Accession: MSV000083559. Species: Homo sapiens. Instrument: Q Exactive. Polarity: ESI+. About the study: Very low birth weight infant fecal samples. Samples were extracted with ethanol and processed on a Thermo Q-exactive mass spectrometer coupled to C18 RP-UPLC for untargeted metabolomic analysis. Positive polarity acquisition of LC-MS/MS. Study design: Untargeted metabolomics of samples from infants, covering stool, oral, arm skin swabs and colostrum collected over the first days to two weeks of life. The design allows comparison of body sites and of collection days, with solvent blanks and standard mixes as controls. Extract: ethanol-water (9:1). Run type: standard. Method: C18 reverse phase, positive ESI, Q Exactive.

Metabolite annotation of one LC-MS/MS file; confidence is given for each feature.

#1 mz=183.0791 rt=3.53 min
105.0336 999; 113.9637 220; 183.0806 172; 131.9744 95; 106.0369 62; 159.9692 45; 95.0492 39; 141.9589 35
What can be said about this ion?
C13H10O, seen as [M+H]+; assigned to Benzophenone, O=C(c1ccccc1)c1ccccc1. Estimated probability 0.96.
Ranked candidates for C13H10O [M+H]+: Benzophenone, O=C(c1ccccc1)c1ccccc1, p=96% | something else, p=4%
Annotated peaks: 183.0806 C13H11O+ precursor | 105.0336 C7H5O+ benzoyl

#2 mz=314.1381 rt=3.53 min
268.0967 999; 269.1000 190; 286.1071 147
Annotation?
C18H19NO4, seen as [M+H]+; assigned to Coumarin 314, CCOC(=O)c1cc2cc3c4c(c2oc1=O)CCCN4CCC3. Estimated probability 0.93.
Ranked candidates for C18H19NO4 [M+H]+: Coumarin 314, CCOC(=O)c1cc2cc3c4c(c2oc1=O)CCCN4CCC3, p=93% | something else, p=7%
Annotated peaks: 286.1071 C16H16NO4+ (C2H4 lost) | 268.0967 C16H14NO3+ (C2H6O lost)

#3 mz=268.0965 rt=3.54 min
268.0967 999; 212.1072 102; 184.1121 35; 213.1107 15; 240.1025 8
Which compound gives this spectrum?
Ion formula C16H14NO3+; adduct and structure open. Class: Coumarins and derivatives. Estimated probability 0.99.
Ranked candidates for C16H15NO4 [M+H-H2O]+: Coumarin 343, O=C(O)c1cc2cc3c4c(c2oc1=O)CCCN4CCC3, p=30% | something else, p=70%
Annotated peaks: 268.0967 C16H14NO3+ precursor | 240.1025 C15H14NO2+ (CO lost) | 212.1072 C14H14NO+ (C2O2 lost) | 184.1121 C13H14N+ (C3O3 lost)

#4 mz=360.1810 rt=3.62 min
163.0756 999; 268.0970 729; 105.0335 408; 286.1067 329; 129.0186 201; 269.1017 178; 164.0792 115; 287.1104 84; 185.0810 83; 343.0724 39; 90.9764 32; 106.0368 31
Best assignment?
Ion formula C20H26NO5+; adduct and structure open. Estimated probability 0.92.
Ranked candidates for C20H22O5 [M+NH4]+: Di(propylene glycol) dibenzoate, CC(COCC(C)OC(=O)c1ccccc1)OC(=O)c1ccccc1, p=19% | something else, p=81%
Annotated peaks: 286.1067 C16H16NO4+ (C4H10O lost) | 185.0810 C9H13O4+ | 163.0756 C10H11O2+ | 129.0186 C5H5O4+ | 105.0335 C7H5O+

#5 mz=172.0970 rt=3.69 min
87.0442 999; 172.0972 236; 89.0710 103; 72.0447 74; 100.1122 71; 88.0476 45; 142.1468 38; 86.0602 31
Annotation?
Ion formula C8H14NO3+; adduct and structure open. Estimated probability 0.99.
Annotated peaks: 172.0972 C8H14NO3+ precursor | 100.1122 C6H14N+ (C2O3 lost) | 87.0442 C4H7O2+ (C4H7NO lost) | 72.0447 C3H6NO+

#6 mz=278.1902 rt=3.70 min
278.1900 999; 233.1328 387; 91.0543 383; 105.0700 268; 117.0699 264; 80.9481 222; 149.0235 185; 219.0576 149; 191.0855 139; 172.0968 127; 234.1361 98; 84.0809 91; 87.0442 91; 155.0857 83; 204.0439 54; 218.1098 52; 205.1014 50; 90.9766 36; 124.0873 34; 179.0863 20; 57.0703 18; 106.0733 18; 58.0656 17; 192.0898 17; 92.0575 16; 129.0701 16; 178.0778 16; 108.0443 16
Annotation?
Ion formula C20H24N+; adduct and structure open. Class: Dibenzocycloheptenes. Estimated probability 1.00.
Annotated peaks: 278.1900 C20H24N+ precursor | 233.1328 C18H17+ (C2H7N lost) | 218.1098 C17H14+• | 205.1014 C16H13+ (C4H11N lost) | 191.0855 C15H11+ (C5H13N lost) | 179.0863 C14H11+ (C6H13N lost) | 155.0857 C12H11+ | 129.0701 C10H9+ | 117.0699 C9H9+ | 105.0700 C8H9+ | 91.0543 C7H7+ | 84.0809 C5H10N+ | 58.0656 C3H8N+ | 57.0703 C4H9+

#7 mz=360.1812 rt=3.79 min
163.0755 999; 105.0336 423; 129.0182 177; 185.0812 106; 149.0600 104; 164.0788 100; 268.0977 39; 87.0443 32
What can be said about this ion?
Ion C20H26NO5+, likely [M+NH4]+ of C20H22O5; structure open. Class: Benzene and substituted derivatives. Estimated probability 0.95.
Ranked candidates for C20H22O5 [M+NH4]+: Di(propylene glycol) dibenzoate, CC(COCC(C)OC(=O)c1ccccc1)OC(=O)c1ccccc1, p=30% | 2-(2-benzoyloxypropoxy)propyl benzoate, CC(COC(=O)c1ccccc1)OCC(C)OC(=O)c1ccccc1, p=14% | 3-(3-benzoyloxypropoxy)propyl benzoate, O=C(OCCCOCCCOC(=O)c1ccccc1)c1ccccc1, p=8% | 2-(1-benzoyloxypropan-2-yloxy)propyl benzoate, CC(COC(=O)c1ccccc1)OC(C)COC(=O)c1ccccc1, p=7% | something else, p=41%
Annotated peaks: 185.0812 C9H13O4+ | 163.0755 C10H11O2+ | 149.0600 C9H9O2+ | 129.0182 C5H5O4+ | 105.0336 C7H5O+

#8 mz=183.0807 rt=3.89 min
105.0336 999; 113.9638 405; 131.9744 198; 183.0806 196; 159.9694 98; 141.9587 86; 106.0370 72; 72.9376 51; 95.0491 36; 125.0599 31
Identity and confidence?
C13H10O, seen as [M+H]+; assigned to Benzophenone, O=C(c1ccccc1)c1ccccc1. Estimated probability 0.95.
Ranked candidates for C13H10O [M+H]+: Benzophenone, O=C(c1ccccc1)c1ccccc1, p=95% | something else, p=5%
Annotated peaks: 183.0806 C13H11O+ precursor | 105.0336 C7H5O+ benzoyl

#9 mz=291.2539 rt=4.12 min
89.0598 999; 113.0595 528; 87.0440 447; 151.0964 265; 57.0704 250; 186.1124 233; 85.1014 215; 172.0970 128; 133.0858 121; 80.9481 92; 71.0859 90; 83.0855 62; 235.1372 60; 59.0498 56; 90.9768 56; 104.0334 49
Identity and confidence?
Ion C16H35O4+, likely [M+H]+ of C16H34O4; structure open. Class: Organooxygen compounds. Estimated probability 0.97.
Ranked candidates for C16H34O4 [M+H]+: 2-[2-(2-decoxyethoxy)ethoxy]ethanol, CCCCCCCCCCOCCOCCOCCO, p=44% | something else, p=56%
Annotated peaks: 151.0964 C6H15O4+ | 113.0595 C6H9O2+ | 87.0440 C4H7O2+ | 85.1014 C6H13+ | 83.0855 C6H11+ | 71.0859 C5H11+ | 59.0498 C3H7O+ | 57.0704 C4H9+

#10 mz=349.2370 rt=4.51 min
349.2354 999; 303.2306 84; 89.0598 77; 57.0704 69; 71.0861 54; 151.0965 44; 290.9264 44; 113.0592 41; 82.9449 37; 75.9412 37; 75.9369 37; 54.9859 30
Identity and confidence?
Ion formula C21H33O4+; adduct and structure open. Estimated probability 0.95.
Annotated peaks: 349.2354 C21H33O4+ precursor | 303.2306 C20H31O2+ (CH2O2 lost) | 151.0965 C6H15O4+ | 113.0592 C6H9O2+ | 71.0861 C5H11+ | 57.0704 C4H9+

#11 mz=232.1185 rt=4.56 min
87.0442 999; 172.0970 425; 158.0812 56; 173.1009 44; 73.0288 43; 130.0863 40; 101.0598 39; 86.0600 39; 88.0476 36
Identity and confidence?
Ion C10H18NO5+, likely [M+H]+ of C10H17NO5; structure open. Class: Carboxylic acids and derivatives. Estimated probability 0.98.
Ranked candidates for C10H17NO5 [M+H]+: 2-[acetyl(2-acetyloxyethyl)amino]ethyl acetate, CC(=O)OCCN(CCOC(C)=O)C(C)=O, p=32% | something else, p=68%
Annotated peaks: 172.0970 C8H14NO3+ (C2H4O2 lost) | 158.0812 C7H12NO3+ (C3H6O2 lost) | 87.0442 C4H7O2+ | 73.0288 C3H5O2+

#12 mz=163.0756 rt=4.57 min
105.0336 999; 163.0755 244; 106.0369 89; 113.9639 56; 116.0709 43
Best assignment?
Ion formula C10H11O2+; adduct and structure open. Estimated probability 1.00.
Ranked candidates for C10H10O2 [M+H]+: Benzoylacetone, CC(=O)CC(=O)c1ccccc1, p=30% | Allyl benzoate, C=CCOC(=O)c1ccccc1, p=10% | something else, p=60%
Annotated peaks: 163.0755 C10H11O2+ precursor | 105.0336 C7H5O+ (C3H6O lost)

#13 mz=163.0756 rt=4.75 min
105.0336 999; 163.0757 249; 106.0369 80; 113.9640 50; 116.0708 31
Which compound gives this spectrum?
Ion formula C10H11O2+; adduct and structure open. Estimated probability 1.00.
Ranked candidates for C10H10O2 [M+H]+: Benzoylacetone, CC(=O)CC(=O)c1ccccc1, p=48% | Allyl benzoate, C=CCOC(=O)c1ccccc1, p=10% | something else, p=42%
Annotated peaks: 163.0757 C10H11O2+ precursor | 105.0336 C7H5O+ (C3H6O lost)

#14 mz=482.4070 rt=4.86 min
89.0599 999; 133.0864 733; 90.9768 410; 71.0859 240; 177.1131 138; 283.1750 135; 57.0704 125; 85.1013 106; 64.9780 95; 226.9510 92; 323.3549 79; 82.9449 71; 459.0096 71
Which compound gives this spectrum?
Ion C25H56NO7+, likely [M+NH4]+ of C25H52O7; structure open. Class: Organooxygen compounds. Estimated probability 0.94.
Ranked candidates for C25H52O7 [M+NH4]+: CCCCCCCCCCCCCOCCOCCOCCOCCOCCOCCO, p=30% | CC(C)CCCCCCCCCCOCCOCCOCCOCCOCCOCCO, p=11% | something else, p=59%
Annotated peaks: 283.1750 C12H27O7+ | 85.1013 C6H13+ | 71.0859 C5H11+ | 57.0704 C4H9+

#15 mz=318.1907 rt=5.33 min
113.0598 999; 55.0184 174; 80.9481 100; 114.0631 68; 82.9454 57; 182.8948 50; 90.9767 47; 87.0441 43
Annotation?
Ion C15H28NO6+, likely [M+NH4]+ of C15H24O6; structure open. Estimated probability 0.98.
Ranked candidates for C15H24O6 [M+NH4]+: 2-[2-(2-prop-2-enoyloxypropoxy)propoxy]propyl prop-2-enoate, C=CC(=O)OCC(C)OCC(C)OCC(C)OC(=O)C=C, p=23% | C=CC(=O)OCC(C)OCC(C)OC(C)COC(=O)C=C, p=13% | C=CC(=O)OC(C)COCC(C)OCC(C)OC(=O)C=C, p=8% | C=CC(=O)OCC(C)OC(C)COCC(C)OC(=O)C=C, p=3% | 3-[3-(3-prop-2-enoyloxypropoxy)propoxy]propyl prop-2-enoate, C=CC(=O)OCCCOCCCOCCCOC(=O)C=C, p=3% | something else, p=50%
Annotated peaks: 113.0598 C6H9O2+ | 87.0441 C4H7O2+ | 55.0184 C3H3O+

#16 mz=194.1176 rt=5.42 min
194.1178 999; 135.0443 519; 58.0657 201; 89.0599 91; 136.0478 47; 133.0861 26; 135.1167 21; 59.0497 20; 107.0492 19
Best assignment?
Ion formula C11H16NO2+; adduct and structure open. Estimated probability 1.00.
Ranked candidates for C11H16NO2 [M]+: (4-carboxyphenyl)methyl-trimethylazanium, C[N+](C)(C)Cc1ccc(C(=O)O)cc1, p=15% | something else, p=85%
Annotated peaks: 194.1178 C11H16NO2+ precursor | 135.0443 C8H7O2+ (C3H9N lost) | 58.0657 C3H8N+

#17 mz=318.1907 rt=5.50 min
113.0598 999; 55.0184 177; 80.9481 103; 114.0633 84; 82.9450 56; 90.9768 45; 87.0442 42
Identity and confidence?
Ion C15H28NO6+, likely [M+NH4]+ of C15H24O6; structure open. Estimated probability 0.98.
Ranked candidates for C15H24O6 [M+NH4]+: 2-[2-(2-prop-2-enoyloxypropoxy)propoxy]propyl prop-2-enoate, C=CC(=O)OCC(C)OCC(C)OCC(C)OC(=O)C=C, p=23% | C=CC(=O)OCC(C)OCC(C)OC(C)COC(=O)C=C, p=13% | C=CC(=O)OC(C)COCC(C)OCC(C)OC(=O)C=C, p=8% | C=CC(=O)OCC(C)OC(C)COCC(C)OC(=O)C=C, p=3% | 3-[3-(3-prop-2-enoyloxypropoxy)propoxy]propyl prop-2-enoate, C=CC(=O)OCCCOCCCOCCCOC(=O)C=C, p=3% | something else, p=50%
Annotated peaks: 113.0598 C6H9O2+ | 87.0442 C4H7O2+ | 55.0184 C3H3O+

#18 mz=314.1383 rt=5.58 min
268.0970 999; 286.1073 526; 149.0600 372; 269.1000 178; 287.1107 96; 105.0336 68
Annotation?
C18H19NO4, seen as [M+H]+; assigned to Coumarin 314, CCOC(=O)c1cc2cc3c4c(c2oc1=O)CCCN4CCC3. Estimated probability 0.95.
Ranked candidates for C18H19NO4 [M+H]+: Coumarin 314, CCOC(=O)c1cc2cc3c4c(c2oc1=O)CCCN4CCC3, p=95% | something else, p=5%
Annotated peaks: 286.1073 C16H16NO4+ (C2H4 lost) | 268.0970 C16H14NO3+ (C2H6O lost) | 149.0600 C9H9O2+ | 105.0336 C7H5O+

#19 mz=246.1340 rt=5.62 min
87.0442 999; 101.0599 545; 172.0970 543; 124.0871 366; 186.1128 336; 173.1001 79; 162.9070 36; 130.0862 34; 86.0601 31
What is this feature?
Ion C11H20NO5+, likely [M+H]+ of C11H19NO5; structure open. Estimated probability 0.92.
Ranked candidates for C11H19NO5 [M+H]+: CCC(=O)OCCN(CCOC(C)=O)C(C)=O (in silico), p=14% | CCC(=O)N(CCOC(C)=O)CCOC(C)=O (in silico), p=5% | something else, p=81%
Annotated peaks: 186.1128 C9H16NO3+ (C2H4O2 lost) | 172.0970 C8H14NO3+ (C3H6O2 lost) | 101.0599 C5H9O2+ | 87.0442 C4H7O2+

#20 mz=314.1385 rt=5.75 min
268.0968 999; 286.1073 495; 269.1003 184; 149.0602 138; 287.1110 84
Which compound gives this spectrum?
C18H19NO4, seen as [M+H]+; assigned to Coumarin 314, CCOC(=O)c1cc2cc3c4c(c2oc1=O)CCCN4CCC3. Class: Coumarins and derivatives. Estimated probability 0.95.
Ranked candidates for C18H19NO4 [M+H]+: Coumarin 314, CCOC(=O)c1cc2cc3c4c(c2oc1=O)CCCN4CCC3, p=95% | something else, p=5%
Annotated peaks: 286.1073 C16H16NO4+ (C2H4 lost) | 268.0968 C16H14NO3+ (C2H6O lost) | 149.0602 C9H9O2+

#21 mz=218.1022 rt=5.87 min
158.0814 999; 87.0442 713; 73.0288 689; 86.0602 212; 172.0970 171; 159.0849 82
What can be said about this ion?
Ion C9H16NO5+, likely [M+H]+ of C9H15NO5; structure open. Estimated probability 0.80.
Ranked candidates for C9H15NO5 [M+H]+: 2-[2-acetyloxyethyl(formyl)amino]ethyl acetate, CC(=O)OCCN(C=O)CCOC(C)=O, p=11% | something else, p=89%
Annotated peaks: 172.0970 C8H14NO3+ (CH2O2 lost) | 158.0814 C7H12NO3+ (C2H4O2 lost) | 87.0442 C4H7O2+ | 86.0602 C4H8NO+ | 73.0288 C3H5O2+

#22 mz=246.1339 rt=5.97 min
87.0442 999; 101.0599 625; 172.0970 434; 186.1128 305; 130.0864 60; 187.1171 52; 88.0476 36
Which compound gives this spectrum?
Ion C11H20NO5+, likely [M+H]+ of C11H19NO5; structure open. Estimated probability 0.92.
Ranked candidates for C11H19NO5 [M+H]+: CCC(=O)OCCN(CCOC(C)=O)C(C)=O (in silico), p=14% | CCC(=O)N(CCOC(C)=O)CCOC(C)=O (in silico), p=5% | something else, p=81%
Annotated peaks: 186.1128 C9H16NO3+ (C2H4O2 lost) | 172.0970 C8H14NO3+ (C3H6O2 lost) | 130.0864 C6H12NO2+ | 101.0599 C5H9O2+ | 87.0442 C4H7O2+
